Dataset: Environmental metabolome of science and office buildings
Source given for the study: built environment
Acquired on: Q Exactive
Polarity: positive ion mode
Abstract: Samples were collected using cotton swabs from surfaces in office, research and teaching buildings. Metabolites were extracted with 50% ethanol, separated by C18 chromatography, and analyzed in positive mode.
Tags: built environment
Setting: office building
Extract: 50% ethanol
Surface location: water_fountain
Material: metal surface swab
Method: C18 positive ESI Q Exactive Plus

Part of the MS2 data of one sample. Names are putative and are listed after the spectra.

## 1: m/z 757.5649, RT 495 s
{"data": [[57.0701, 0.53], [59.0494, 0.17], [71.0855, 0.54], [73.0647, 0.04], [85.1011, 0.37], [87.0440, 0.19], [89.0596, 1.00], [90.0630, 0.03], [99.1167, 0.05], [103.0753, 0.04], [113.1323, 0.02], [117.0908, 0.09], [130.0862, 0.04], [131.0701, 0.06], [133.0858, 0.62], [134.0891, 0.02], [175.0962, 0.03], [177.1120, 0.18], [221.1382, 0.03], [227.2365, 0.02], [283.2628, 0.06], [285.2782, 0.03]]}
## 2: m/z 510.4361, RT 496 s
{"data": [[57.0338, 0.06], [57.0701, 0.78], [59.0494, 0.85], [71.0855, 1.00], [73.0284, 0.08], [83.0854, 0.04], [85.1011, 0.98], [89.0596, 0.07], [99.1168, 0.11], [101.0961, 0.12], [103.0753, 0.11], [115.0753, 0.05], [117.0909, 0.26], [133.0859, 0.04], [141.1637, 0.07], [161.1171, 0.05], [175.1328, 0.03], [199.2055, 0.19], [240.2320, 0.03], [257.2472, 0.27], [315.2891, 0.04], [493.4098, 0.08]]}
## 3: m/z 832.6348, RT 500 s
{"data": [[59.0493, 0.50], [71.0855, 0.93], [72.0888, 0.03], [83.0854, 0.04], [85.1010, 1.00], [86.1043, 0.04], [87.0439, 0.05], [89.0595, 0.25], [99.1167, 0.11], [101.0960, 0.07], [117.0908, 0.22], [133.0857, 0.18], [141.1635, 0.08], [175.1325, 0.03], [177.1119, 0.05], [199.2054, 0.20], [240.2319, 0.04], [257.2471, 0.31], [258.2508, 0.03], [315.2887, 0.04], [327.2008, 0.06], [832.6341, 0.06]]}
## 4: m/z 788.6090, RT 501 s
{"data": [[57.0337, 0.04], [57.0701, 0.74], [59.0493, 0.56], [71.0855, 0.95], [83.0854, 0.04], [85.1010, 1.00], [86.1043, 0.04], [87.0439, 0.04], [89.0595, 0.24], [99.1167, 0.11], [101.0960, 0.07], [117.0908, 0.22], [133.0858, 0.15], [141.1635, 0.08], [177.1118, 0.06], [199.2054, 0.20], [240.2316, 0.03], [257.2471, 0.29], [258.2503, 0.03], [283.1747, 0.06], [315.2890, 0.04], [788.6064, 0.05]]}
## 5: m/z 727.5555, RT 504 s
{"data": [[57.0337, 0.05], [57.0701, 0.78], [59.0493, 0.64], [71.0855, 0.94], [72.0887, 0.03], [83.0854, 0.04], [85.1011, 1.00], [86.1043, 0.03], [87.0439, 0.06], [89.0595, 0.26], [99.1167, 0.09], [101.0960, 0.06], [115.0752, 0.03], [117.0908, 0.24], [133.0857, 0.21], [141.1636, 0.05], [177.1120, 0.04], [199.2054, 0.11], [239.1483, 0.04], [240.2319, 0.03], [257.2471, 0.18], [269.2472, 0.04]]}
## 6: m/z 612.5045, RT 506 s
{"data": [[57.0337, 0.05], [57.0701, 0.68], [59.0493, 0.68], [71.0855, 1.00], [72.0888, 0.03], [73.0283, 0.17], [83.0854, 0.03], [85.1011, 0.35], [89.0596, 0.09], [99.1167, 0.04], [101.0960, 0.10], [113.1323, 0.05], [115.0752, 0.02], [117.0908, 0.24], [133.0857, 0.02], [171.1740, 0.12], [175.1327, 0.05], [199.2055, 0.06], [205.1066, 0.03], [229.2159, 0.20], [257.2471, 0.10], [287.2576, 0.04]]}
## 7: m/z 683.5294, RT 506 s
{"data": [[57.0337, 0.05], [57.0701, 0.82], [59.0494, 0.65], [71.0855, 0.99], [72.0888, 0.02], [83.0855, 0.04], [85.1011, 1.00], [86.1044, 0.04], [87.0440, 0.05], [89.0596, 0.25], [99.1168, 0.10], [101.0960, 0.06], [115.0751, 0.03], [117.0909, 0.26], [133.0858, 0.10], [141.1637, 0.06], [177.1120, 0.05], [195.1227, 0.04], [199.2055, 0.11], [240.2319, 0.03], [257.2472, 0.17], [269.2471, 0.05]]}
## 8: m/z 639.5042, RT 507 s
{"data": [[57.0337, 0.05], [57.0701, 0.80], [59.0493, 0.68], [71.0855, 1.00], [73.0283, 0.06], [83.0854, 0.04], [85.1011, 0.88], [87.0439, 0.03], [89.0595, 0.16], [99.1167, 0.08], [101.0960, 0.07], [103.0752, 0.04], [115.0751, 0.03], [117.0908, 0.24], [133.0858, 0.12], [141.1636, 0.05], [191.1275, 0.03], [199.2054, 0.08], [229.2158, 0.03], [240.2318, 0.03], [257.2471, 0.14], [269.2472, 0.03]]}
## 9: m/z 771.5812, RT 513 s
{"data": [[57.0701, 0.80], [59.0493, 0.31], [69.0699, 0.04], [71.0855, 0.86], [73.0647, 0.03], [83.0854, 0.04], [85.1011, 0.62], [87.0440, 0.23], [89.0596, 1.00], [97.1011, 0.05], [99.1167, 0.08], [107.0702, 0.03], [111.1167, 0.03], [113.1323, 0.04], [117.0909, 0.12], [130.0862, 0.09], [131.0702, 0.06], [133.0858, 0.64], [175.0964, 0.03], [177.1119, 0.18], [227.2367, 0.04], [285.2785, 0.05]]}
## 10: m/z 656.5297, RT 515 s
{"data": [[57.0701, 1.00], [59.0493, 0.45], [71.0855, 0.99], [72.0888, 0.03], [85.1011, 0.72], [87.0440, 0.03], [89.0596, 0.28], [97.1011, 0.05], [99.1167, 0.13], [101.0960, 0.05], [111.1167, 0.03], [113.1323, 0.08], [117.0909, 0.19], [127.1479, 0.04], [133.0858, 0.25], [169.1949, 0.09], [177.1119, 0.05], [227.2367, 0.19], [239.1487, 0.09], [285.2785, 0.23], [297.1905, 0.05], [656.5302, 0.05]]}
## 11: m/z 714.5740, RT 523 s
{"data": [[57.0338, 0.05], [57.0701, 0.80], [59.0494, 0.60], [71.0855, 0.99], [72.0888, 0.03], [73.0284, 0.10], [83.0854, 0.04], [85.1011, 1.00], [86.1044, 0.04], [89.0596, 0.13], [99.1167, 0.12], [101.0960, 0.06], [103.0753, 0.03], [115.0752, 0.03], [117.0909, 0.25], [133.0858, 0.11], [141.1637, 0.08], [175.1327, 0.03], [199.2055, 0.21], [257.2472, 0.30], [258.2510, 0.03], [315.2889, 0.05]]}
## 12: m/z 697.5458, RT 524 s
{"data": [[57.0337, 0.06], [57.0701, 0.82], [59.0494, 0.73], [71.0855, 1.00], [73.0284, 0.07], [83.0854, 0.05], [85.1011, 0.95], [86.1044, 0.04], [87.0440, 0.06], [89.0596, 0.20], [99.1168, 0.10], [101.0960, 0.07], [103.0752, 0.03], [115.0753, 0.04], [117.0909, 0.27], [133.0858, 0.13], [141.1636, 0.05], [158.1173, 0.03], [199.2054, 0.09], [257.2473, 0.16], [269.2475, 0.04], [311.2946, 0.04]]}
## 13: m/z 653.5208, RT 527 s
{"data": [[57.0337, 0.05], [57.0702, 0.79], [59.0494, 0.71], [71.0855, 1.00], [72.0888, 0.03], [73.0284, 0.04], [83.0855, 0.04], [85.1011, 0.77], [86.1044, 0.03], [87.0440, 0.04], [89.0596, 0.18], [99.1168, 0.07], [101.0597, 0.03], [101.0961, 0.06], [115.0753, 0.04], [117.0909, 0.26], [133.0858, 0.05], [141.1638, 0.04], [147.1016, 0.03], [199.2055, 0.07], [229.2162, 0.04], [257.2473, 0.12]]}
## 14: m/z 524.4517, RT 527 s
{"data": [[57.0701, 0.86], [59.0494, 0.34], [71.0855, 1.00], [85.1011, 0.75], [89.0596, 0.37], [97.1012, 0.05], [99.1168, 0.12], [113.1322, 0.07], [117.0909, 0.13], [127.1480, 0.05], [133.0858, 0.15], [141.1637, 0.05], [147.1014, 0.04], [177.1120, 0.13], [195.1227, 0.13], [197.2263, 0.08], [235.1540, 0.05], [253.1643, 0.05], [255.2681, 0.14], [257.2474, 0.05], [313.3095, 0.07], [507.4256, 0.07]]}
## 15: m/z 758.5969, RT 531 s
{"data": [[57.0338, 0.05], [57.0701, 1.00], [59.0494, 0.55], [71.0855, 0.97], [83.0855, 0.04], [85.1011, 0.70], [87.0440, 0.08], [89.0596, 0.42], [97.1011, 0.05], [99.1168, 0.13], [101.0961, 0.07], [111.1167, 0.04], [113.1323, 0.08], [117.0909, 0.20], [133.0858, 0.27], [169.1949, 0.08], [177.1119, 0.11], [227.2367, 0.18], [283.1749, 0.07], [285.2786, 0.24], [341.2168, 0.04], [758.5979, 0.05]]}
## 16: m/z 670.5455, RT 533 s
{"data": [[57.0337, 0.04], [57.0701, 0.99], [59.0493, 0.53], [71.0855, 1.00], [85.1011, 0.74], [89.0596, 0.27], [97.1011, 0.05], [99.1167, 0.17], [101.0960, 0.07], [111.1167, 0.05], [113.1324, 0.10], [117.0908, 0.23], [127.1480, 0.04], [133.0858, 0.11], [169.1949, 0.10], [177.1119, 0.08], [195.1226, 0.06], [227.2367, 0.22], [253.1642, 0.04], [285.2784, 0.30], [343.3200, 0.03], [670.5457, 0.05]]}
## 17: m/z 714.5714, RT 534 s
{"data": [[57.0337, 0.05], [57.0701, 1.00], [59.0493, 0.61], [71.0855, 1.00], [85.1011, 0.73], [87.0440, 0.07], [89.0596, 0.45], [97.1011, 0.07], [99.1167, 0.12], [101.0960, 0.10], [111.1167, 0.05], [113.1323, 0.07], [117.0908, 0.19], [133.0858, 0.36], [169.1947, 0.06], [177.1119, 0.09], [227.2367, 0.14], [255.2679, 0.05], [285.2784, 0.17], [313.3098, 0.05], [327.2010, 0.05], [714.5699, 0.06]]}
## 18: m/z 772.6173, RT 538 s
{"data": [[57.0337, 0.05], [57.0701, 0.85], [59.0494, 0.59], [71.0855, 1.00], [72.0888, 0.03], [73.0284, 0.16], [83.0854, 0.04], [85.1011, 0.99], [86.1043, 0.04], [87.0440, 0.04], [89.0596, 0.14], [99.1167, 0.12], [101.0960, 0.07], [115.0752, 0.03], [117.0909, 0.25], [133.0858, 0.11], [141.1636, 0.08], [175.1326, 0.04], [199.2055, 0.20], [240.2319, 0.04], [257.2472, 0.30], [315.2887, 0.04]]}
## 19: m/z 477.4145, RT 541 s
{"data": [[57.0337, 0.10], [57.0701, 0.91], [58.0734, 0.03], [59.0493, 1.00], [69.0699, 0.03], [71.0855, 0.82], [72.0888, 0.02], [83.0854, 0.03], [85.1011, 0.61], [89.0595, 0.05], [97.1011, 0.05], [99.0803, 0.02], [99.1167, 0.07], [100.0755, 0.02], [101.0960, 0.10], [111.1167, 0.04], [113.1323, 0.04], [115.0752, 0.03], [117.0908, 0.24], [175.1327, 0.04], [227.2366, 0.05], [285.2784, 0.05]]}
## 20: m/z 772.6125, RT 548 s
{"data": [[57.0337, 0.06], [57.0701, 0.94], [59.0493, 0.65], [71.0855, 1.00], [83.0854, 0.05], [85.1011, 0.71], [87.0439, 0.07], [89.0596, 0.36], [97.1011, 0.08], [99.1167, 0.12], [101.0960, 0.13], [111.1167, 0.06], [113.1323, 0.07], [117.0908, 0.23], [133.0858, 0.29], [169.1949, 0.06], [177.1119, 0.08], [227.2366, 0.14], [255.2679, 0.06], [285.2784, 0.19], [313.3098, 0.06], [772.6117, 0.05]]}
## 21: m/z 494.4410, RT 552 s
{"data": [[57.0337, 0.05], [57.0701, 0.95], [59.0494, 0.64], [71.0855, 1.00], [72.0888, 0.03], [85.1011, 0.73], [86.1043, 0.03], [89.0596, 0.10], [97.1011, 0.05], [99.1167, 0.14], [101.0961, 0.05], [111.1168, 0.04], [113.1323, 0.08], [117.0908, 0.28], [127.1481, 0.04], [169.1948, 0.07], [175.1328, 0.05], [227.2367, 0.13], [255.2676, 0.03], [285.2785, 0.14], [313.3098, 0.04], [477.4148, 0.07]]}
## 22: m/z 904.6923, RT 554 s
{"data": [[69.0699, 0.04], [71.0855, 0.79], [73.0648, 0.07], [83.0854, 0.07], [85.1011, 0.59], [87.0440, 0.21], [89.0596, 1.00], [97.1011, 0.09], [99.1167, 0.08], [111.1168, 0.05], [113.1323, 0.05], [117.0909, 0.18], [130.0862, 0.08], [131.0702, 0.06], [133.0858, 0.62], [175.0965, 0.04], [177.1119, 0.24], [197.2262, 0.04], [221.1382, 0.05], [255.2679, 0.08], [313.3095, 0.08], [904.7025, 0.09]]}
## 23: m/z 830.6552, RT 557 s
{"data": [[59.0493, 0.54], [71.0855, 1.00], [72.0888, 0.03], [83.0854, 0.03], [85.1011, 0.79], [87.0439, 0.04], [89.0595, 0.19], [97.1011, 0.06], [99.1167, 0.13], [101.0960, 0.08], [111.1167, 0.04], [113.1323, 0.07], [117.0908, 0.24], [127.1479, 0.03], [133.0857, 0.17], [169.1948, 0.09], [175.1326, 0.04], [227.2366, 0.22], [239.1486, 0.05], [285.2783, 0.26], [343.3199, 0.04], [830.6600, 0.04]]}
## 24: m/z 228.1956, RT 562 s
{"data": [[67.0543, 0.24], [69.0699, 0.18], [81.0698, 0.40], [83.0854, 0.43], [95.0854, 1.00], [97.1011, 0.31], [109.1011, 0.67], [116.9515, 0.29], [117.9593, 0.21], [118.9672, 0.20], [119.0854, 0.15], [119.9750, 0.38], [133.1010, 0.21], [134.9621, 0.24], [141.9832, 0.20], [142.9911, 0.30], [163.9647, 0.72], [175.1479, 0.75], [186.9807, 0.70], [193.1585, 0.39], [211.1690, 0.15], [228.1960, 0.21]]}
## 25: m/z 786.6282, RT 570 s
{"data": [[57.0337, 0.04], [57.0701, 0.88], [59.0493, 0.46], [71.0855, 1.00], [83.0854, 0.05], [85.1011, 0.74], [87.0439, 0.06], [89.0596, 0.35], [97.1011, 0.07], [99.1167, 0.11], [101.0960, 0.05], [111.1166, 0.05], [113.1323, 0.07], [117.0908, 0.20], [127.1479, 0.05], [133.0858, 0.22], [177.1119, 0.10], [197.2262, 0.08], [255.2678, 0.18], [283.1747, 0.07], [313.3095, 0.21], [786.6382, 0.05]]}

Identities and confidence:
1 (757.5649): Composition C39H81O13+; not identified further. Class: Organooxygen compounds.
Peaks: 57.0701 C4H9+ | 59.0494 C3H7O+ | 71.0855 C5H11+ | 73.0647 C4H9O+ | 85.1011 C6H13+ | 87.0440 C4H7O2+ | 89.0596 C4H9O2+ | 99.1167 C7H15+ | 103.0753 C5H11O2+ | 117.0908 C6H13O2+ | 131.0701 C6H11O3+ | 177.1120 C8H17O4+ | 283.2628 C18H35O2+
2 (510.4361): C27H60NO7+; most likely C27H56O7 as [M+NH4]+. No structure assigned. Class: Organooxygen compounds.
Peaks: 57.0338 C3H5O+ | 57.0701 C4H9+ | 59.0494 C3H7O+ | 71.0855 C5H11+ | 73.0284 C3H5O2+ | 83.0854 C6H11+ | 85.1011 C6H13+ | 99.1168 C7H15+ | 101.0961 C6H13O+ | 103.0753 C5H11O2+ | 115.0753 C6H11O2+ | 117.0909 C6H13O2+ | 141.1637 C10H21+ | 161.1171 C8H17O3+ | 199.2055 C13H27O+ | 257.2472 C16H33O2+ | 493.4098 C27H57O7+
3 (832.6348): C42H90NO14+; most likely C42H86O14 as [M+NH4]+. No structure assigned. Class: Organooxygen compounds.
Possible structures for C42H86O14 [M+NH4]+ (probability): CCCCCCCCCCCCOCC(C)OCC(C)OCC(C)OCC(C)OCCOCCOCCOCCOCCOCCOCCOCCOCCO (in silico) 16% | CCCCCCCCCCCCCCCCOCCOCCOCCOCCOCCOCCOCCOCCOCCOCCOCCOCCOCCO 6% | other 78%
Peaks: 59.0493 C3H7O+ | 71.0855 C5H11+ | 85.1010 C6H13+ | 87.0439 C4H7O2+ | 89.0595 C4H9O2+ | 99.1167 C7H15+ | 101.0960 C6H13O+ | 117.0908 C6H13O2+ | 141.1635 C10H21+ | 177.1119 C8H17O4+ | 199.2054 C13H27O+ | 257.2471 C16H33O2+ | 327.2008 C14H31O8+ | 832.6341 precursor
4 (788.6090): C40H86NO13+; most likely C40H82O13 as [M+NH4]+. No structure assigned. Class: Organooxygen compounds.
Possible structures for C40H82O13 [M+NH4]+ (probability): CCCCCCCCCCCCOCC(C)OCC(C)OCC(C)OCC(C)OCCOCCOCCOCCOCCOCCOCCOCCO (in silico) 17% | CCCCCCCCCCCCCCCCOCCOCCOCCOCCOCCOCCOCCOCCOCCOCCOCCOCCO 3% | other 80%
Peaks: 57.0337 C3H5O+ | 57.0701 C4H9+ | 59.0493 C3H7O+ | 71.0855 C5H11+ | 83.0854 C6H11+ | 85.1010 C6H13+ | 87.0439 C4H7O2+ | 89.0595 C4H9O2+ | 99.1167 C7H15+ | 101.0960 C6H13O+ | 117.0908 C6H13O2+ | 141.1635 C10H21+ | 177.1118 C8H17O4+ | 199.2054 C13H27O+ | 257.2471 C16H33O2+ | 283.1747 C12H27O7+ | 788.6064 precursor
5 (727.5555): Composition C38H79O12+; not identified further. This ion alone may not settle the call.
Peaks: 57.0337 C3H5O+ | 57.0701 C4H9+ | 59.0493 C3H7O+ | 71.0855 C5H11+ | 83.0854 C6H11+ | 85.1011 C6H13+ | 87.0439 C4H7O2+ | 89.0595 C4H9O2+ | 99.1167 C7H15+ | 101.0960 C6H13O+ | 117.0908 C6H13O2+ | 141.1636 C10H21+ | 199.2054 C13H27O+ | 239.1483 C10H23O6+ | 257.2471 C16H33O2+ | 269.2472 C17H33O2+
6 (612.5045): C32H70NO9+; most likely C32H66O9 as [M+NH4]+. No structure assigned. Class: Organooxygen compounds.
Possible structures for C32H66O9 [M+NH4]+ (probability): CCCCCCCCOCC(C)OCC(C)OCC(C)OCC(C)OCC(C)OCC(C)OCC(C)OCC(C)O (in silico) 11% | CCCCC(CC)COCC(C)OCC(C)OCC(C)OCC(C)OCC(C)OCC(C)OCC(C)OCC(C)O (in silico) 5% | other 84%
Peaks: 57.0337 C3H5O+ | 57.0701 C4H9+ | 59.0493 C3H7O+ | 71.0855 C5H11+ | 73.0283 C3H5O2+ | 85.1011 C6H13+ | 101.0960 C6H13O+ | 113.1323 C8H17+ | 117.0908 C6H13O2+ | 171.1740 C11H23O+ | 175.1327 C9H19O3+ | 199.2055 C13H27O+ | 229.2159 C14H29O2+ | 257.2471 C16H33O2+
7 (683.5294): Composition C36H75O11+; not identified further. Class: Organooxygen compounds.
Peaks: 57.0337 C3H5O+ | 57.0701 C4H9+ | 59.0494 C3H7O+ | 71.0855 C5H11+ | 83.0855 C6H11+ | 85.1011 C6H13+ | 87.0440 C4H7O2+ | 89.0596 C4H9O2+ | 99.1168 C7H15+ | 101.0960 C6H13O+ | 117.0909 C6H13O2+ | 141.1637 C10H21+ | 177.1120 C8H17O4+ | 199.2055 C13H27O+ | 257.2472 C16H33O2+ | 269.2471 C17H33O2+
8 (639.5042): Composition C34H71O10+; not identified further. Class: Organooxygen compounds.
Peaks: 57.0337 C3H5O+ | 57.0701 C4H9+ | 59.0493 C3H7O+ | 71.0855 C5H11+ | 73.0283 C3H5O2+ | 83.0854 C6H11+ | 85.1011 C6H13+ | 99.1167 C7H15+ | 101.0960 C6H13O+ | 103.0752 C5H11O2+ | 117.0908 C6H13O2+ | 141.1636 C10H21+ | 199.2054 C13H27O+ | 257.2471 C16H33O2+
9 (771.5812): Composition C40H83O13+; not identified further.
Peaks: 57.0701 C4H9+ | 59.0493 C3H7O+ | 71.0855 C5H11+ | 85.1011 C6H13+ | 87.0440 C4H7O2+ | 89.0596 C4H9O2+ | 97.1011 C7H13+ | 99.1167 C7H15+ | 113.1323 C8H17+ | 117.0909 C6H13O2+ | 131.0702 C6H11O3+ | 177.1119 C8H17O4+ | 227.2367 C15H31O+ | 285.2785 C18H37O2+
10 (656.5297): C34H74NO10+; most likely C34H70O10 as [M+NH4]+. No structure assigned. Class: Organooxygen compounds.
Possible structures for C34H70O10 [M+NH4]+ (probability): CCCCCCCCCCCCOCC(C)OCC(C)OCC(C)OCC(C)OCCOCCOCCOCCOCCO 26% | CCCCCCCCCCCCCOCC(C)OCC(C)OCC(C)OCCOCCOCCOCCOCCOCCO 6% | other 68%
Peaks: 57.0701 C4H9+ | 59.0493 C3H7O+ | 71.0855 C5H11+ | 85.1011 C6H13+ | 97.1011 C7H13+ | 99.1167 C7H15+ | 101.0960 C6H13O+ | 113.1323 C8H17+ | 117.0909 C6H13O2+ | 169.1949 C12H25+ | 227.2367 C15H31O+ | 239.1487 C10H23O6+ | 285.2785 C18H37O2+ | 297.1905 C13H29O7+ | 656.5302 precursor
11 (714.5740): C37H80NO11+; most likely C37H76O11 as [M+NH4]+. No structure assigned. Class: Organooxygen compounds.
Peaks: 57.0338 C3H5O+ | 57.0701 C4H9+ | 59.0494 C3H7O+ | 71.0855 C5H11+ | 73.0284 C3H5O2+ | 85.1011 C6H13+ | 99.1167 C7H15+ | 101.0960 C6H13O+ | 117.0909 C6H13O2+ | 141.1637 C10H21+ | 199.2055 C13H27O+ | 257.2472 C16H33O2+ | 315.2889 C19H39O3+
12 (697.5458): Composition C37H77O11+; not identified further. This ion alone may not settle the call.
Peaks: 57.0337 C3H5O+ | 57.0701 C4H9+ | 59.0494 C3H7O+ | 71.0855 C5H11+ | 73.0284 C3H5O2+ | 83.0854 C6H11+ | 85.1011 C6H13+ | 87.0440 C4H7O2+ | 99.1168 C7H15+ | 101.0960 C6H13O+ | 115.0753 C6H11O2+ | 117.0909 C6H13O2+ | 141.1636 C10H21+ | 199.2054 C13H27O+ | 257.2473 C16H33O2+
13 (653.5208): Composition C35H73O10+; not identified further. Class: Organooxygen compounds.
Peaks: 57.0337 C3H5O+ | 57.0702 C4H9+ | 59.0494 C3H7O+ | 71.0855 C5H11+ | 73.0284 C3H5O2+ | 85.1011 C6H13+ | 99.1168 C7H15+ | 101.0961 C6H13O+ | 117.0909 C6H13O2+ | 141.1638 C10H21+ | 199.2055 C13H27O+ | 229.2162 C14H29O2+ | 257.2473 C16H33O2+
14 (524.4517): C28H62NO7+; most likely C28H58O7 as [M+NH4]+. No structure assigned. Class: Organooxygen compounds.
Possible structures for C28H58O7 [M+NH4]+ (probability): CCCCCCCCCCCCCCCCOCCOCCOCCOCCOCCOCCO 49% | other 51%
Peaks: 57.0701 C4H9+ | 59.0494 C3H7O+ | 71.0855 C5H11+ | 85.1011 C6H13+ | 97.1012 C7H13+ | 99.1168 C7H15+ | 113.1322 C8H17+ | 117.0909 C6H13O2+ | 127.1480 C9H19+ | 141.1637 C10H21+ | 195.1227 C8H19O5+ | 197.2263 C14H29+ | 235.1540 C11H23O5+ | 253.1643 C11H25O6+ | 255.2681 C17H35O+ | 257.2474 C16H33O2+ | 507.4256 C28H59O7+
15 (758.5969): C39H84NO12+; most likely C39H80O12 as [M+NH4]+. No structure assigned. Class: Organooxygen compounds.
Possible structures for C39H80O12 [M+NH4]+ (probability): CCCCCCCCCCCCOCC(C)OCC(C)OCC(C)OCC(C)OCC(C)OCCOCCOCCOCCOCCOCCO 49% | other 51%
Peaks: 57.0338 C3H5O+ | 57.0701 C4H9+ | 59.0494 C3H7O+ | 71.0855 C5H11+ | 85.1011 C6H13+ | 87.0440 C4H7O2+ | 89.0596 C4H9O2+ | 97.1011 C7H13+ | 99.1168 C7H15+ | 101.0961 C6H13O+ | 113.1323 C8H17+ | 117.0909 C6H13O2+ | 169.1949 C12H25+ | 177.1119 C8H17O4+ | 227.2367 C15H31O+ | 283.1749 C12H27O7+ | 285.2786 C18H37O2+ | 758.5979 precursor
16 (670.5455): C35H76NO10+; most likely C35H72O10 as [M+NH4]+. No structure assigned. Class: Organooxygen compounds.
Possible structures for C35H72O10 [M+NH4]+ (probability): CCCCCCCCCCCCOCC(C)OCC(C)OCC(C)OCC(C)OCC(C)OCCOCCOCCOCCO 49% | other 51%
Peaks: 57.0337 C3H5O+ | 57.0701 C4H9+ | 59.0493 C3H7O+ | 71.0855 C5H11+ | 85.1011 C6H13+ | 97.1011 C7H13+ | 99.1167 C7H15+ | 101.0960 C6H13O+ | 111.1167 C8H15+ | 113.1324 C8H17+ | 117.0908 C6H13O2+ | 169.1949 C12H25+ | 195.1226 C8H19O5+ | 227.2367 C15H31O+ | 285.2784 C18H37O2+ | 670.5457 precursor
17 (714.5714): C37H80NO11+; most likely C37H76O11 as [M+NH4]+. No structure assigned. Class: Organooxygen compounds.
Peaks: 57.0337 C3H5O+ | 57.0701 C4H9+ | 59.0493 C3H7O+ | 71.0855 C5H11+ | 85.1011 C6H13+ | 87.0440 C4H7O2+ | 97.1011 C7H13+ | 99.1167 C7H15+ | 101.0960 C6H13O+ | 111.1167 C8H15+ | 113.1323 C8H17+ | 117.0908 C6H13O2+ | 169.1947 C12H25+ | 227.2367 C15H31O+ | 255.2679 C17H35O+ | 285.2784 C18H37O2+ | 313.3098 C20H41O2+ | 327.2010 C14H31O8+ | 714.5699 precursor
18 (772.6173): C40H86NO12+; most likely C40H82O12 as [M+NH4]+. No structure assigned. Class: Organooxygen compounds.
Possible structures for C40H82O12 [M+NH4]+ (probability): CCCCCCCCCCCCCCOCC(C)OCC(C)OCC(C)OCC(C)OCCOCCOCCOCCOCCOCCOCCO (in silico) 12% | CCCCCCCCCCCCOCC(C)OCC(C)OCC(C)OCC(C)OCC(C)OCC(C)OCCOCCOCCOCCOCCO 5% | CCCCCCCCCCCCCOCC(C)OCC(C)OCC(C)OCC(C)OCC(C)OCCOCCOCCOCCOCCOCCO 3% | other 80%
Peaks: 57.0337 C3H5O+ | 57.0701 C4H9+ | 59.0494 C3H7O+ | 71.0855 C5H11+ | 73.0284 C3H5O2+ | 83.0854 C6H11+ | 85.1011 C6H13+ | 89.0596 C4H9O2+ | 99.1167 C7H15+ | 101.0960 C6H13O+ | 117.0909 C6H13O2+ | 141.1636 C10H21+ | 199.2055 C13H27O+ | 257.2472 C16H33O2+ | 315.2887 C19H39O3+
19 (477.4145): C27H57O6+; most likely C27H56O6 as [M+H]+. No structure assigned. Class: Organooxygen compounds.
Possible structures for C27H56O6 [M+H]+ (probability): CCCCCCCCCCCCOCC(C)OCC(C)OCC(C)OCC(C)OCC(C)O (in silico) 16% | CCCCCCCCCCCCOC(C)COC(C)COC(C)COC(C)COC(C)CO 16% | other 68%
Peaks: 57.0337 C3H5O+ | 57.0701 C4H9+ | 59.0493 C3H7O+ | 71.0855 C5H11+ | 85.1011 C6H13+ | 97.1011 C7H13+ | 99.1167 C7H15+ | 101.0960 C6H13O+ | 117.0908 C6H13O2+ | 175.1327 C9H19O3+ | 227.2366 C15H31O+ | 285.2784 C18H37O2+
20 (772.6125): C40H86NO12+; most likely C40H82O12 as [M+NH4]+. No structure assigned. Class: Organooxygen compounds.
Possible structures for C40H82O12 [M+NH4]+ (probability): CCCCCCCCCCCCCCOCC(C)OCC(C)OCC(C)OCC(C)OCCOCCOCCOCCOCCOCCOCCO (in silico) 12% | CCCCCCCCCCCCOCC(C)OCC(C)OCC(C)OCC(C)OCC(C)OCC(C)OCCOCCOCCOCCOCCO 5% | CCCCCCCCCCCCCOCC(C)OCC(C)OCC(C)OCC(C)OCC(C)OCCOCCOCCOCCOCCOCCO 3% | other 80%
Peaks: 57.0337 C3H5O+ | 57.0701 C4H9+ | 59.0493 C3H7O+ | 71.0855 C5H11+ | 83.0854 C6H11+ | 85.1011 C6H13+ | 87.0439 C4H7O2+ | 89.0596 C4H9O2+ | 97.1011 C7H13+ | 99.1167 C7H15+ | 101.0960 C6H13O+ | 111.1167 C8H15+ | 113.1323 C8H17+ | 117.0908 C6H13O2+ | 169.1949 C12H25+ | 177.1119 C8H17O4+ | 227.2366 C15H31O+ | 255.2679 C17H35O+ | 285.2784 C18H37O2+ | 313.3098 C20H41O2+ | 772.6117 precursor
21 (494.4410): C27H60NO6+; most likely C27H56O6 as [M+NH4]+. No structure assigned. Class: Organooxygen compounds.
Possible structures for C27H56O6 [M+NH4]+ (probability): CCCCCCCCCCCCOCC(C)OCC(C)OCC(C)OCC(C)OCC(C)O (in silico) 19% | CCCCCCCCCCCCOC(C)COC(C)COC(C)COC(C)COC(C)CO 12% | other 69%
Peaks: 57.0337 C3H5O+ | 57.0701 C4H9+ | 59.0494 C3H7O+ | 71.0855 C5H11+ | 85.1011 C6H13+ | 97.1011 C7H13+ | 99.1167 C7H15+ | 101.0961 C6H13O+ | 113.1323 C8H17+ | 117.0908 C6H13O2+ | 127.1481 C9H19+ | 169.1948 C12H25+ | 175.1328 C9H19O3+ | 227.2367 C15H31O+ | 477.4148 C27H57O6+
22 (904.6923): C46H98NO15+; most likely C46H94O15 as [M+NH4]+. No structure assigned. Class: Organooxygen compounds.
Possible structures for C46H94O15 [M+NH4]+ (probability): CCCCCCCCCCCCCCCCCCOCCOCCOCCOCCOCCOCCOCCOCCOCCOCCOCCOCCOCCOCCO 49% | other 51%
Peaks: 69.0699 C5H9+ | 71.0855 C5H11+ | 73.0648 C4H9O+ | 83.0854 C6H11+ | 85.1011 C6H13+ | 87.0440 C4H7O2+ | 89.0596 C4H9O2+ | 97.1011 C7H13+ | 99.1167 C7H15+ | 111.1168 C8H15+ | 113.1323 C8H17+ | 117.0909 C6H13O2+ | 131.0702 C6H11O3+ | 175.0965 C8H15O4+ | 177.1119 C8H17O4+ | 197.2262 C14H29+ | 221.1382 C10H21O5+ | 255.2679 C17H35O+ | 313.3095 C20H41O2+ | 904.7025 precursor
23 (830.6552): C43H92NO13+; most likely C43H88O13 as [M+NH4]+. No structure assigned. Class: Organooxygen compounds.
Possible structures for C43H88O13 [M+NH4]+ (probability): CCCCCCCCCCCCCCOCC(C)OCC(C)OCC(C)OCC(C)OCC(C)OCCOCCOCCOCCOCCOCCOCCO (in silico) 17% | CCCCCCCCCCCCCOCC(C)OCC(C)OCC(C)OCC(C)OCC(C)OCC(C)OCCOCCOCCOCCOCCOCCO 5% | other 78%
Peaks: 59.0493 C3H7O+ | 71.0855 C5H11+ | 85.1011 C6H13+ | 87.0439 C4H7O2+ | 89.0595 C4H9O2+ | 97.1011 C7H13+ | 99.1167 C7H15+ | 101.0960 C6H13O+ | 111.1167 C8H15+ | 113.1323 C8H17+ | 117.0908 C6H13O2+ | 169.1948 C12H25+ | 227.2366 C15H31O+ | 239.1486 C10H23O6+ | 285.2783 C18H37O2+ | 830.6600 precursor
24 (228.1956): Composition C13H26NO2+; not identified further.
Peaks: 67.0543 C5H7+ | 69.0699 C5H9+ | 81.0698 C6H9+ | 83.0854 C6H11+ | 95.0854 C7H11+ | 97.1011 C7H13+ | 109.1011 C8H13+ | 119.0854 C9H11+ | 175.1479 C13H19+ | 193.1585 C13H21O+ | 211.1690 C13H23O2+ | 228.1960 precursor
25 (786.6282): C41H88NO12+; most likely C41H84O12 as [M+NH4]+. No structure assigned. Class: Organooxygen compounds.
Possible structures for C41H84O12 [M+NH4]+ (probability): CCCCCCCCCCCCOCC(C)OCC(C)OCC(C)OCC(C)OCC(C)OCC(C)OCC(C)OCCOCCOCCOCCO (in silico) 9% | CCCCCCCCCCCCCCOCC(C)OCC(C)OCC(C)OCC(C)OCC(C)OCCOCCOCCOCCOCCOCCO 7% | CCCCCCCCCCCCCOCC(C)OCC(C)OCC(C)OCC(C)OCC(C)OCC(C)OCCOCCOCCOCCOCCO 7% | other 77%
Peaks: 57.0337 C3H5O+ | 57.0701 C4H9+ | 59.0493 C3H7O+ | 71.0855 C5H11+ | 83.0854 C6H11+ | 85.1011 C6H13+ | 87.0439 C4H7O2+ | 97.1011 C7H13+ | 99.1167 C7H15+ | 101.0960 C6H13O+ | 111.1166 C8H15+ | 113.1323 C8H17+ | 117.0908 C6H13O2+ | 127.1479 C9H19+ | 197.2262 C14H29+ | 255.2678 C17H35O+ | 283.1747 C12H27O7+ | 313.3095 C20H41O2+ | 786.6382 precursor
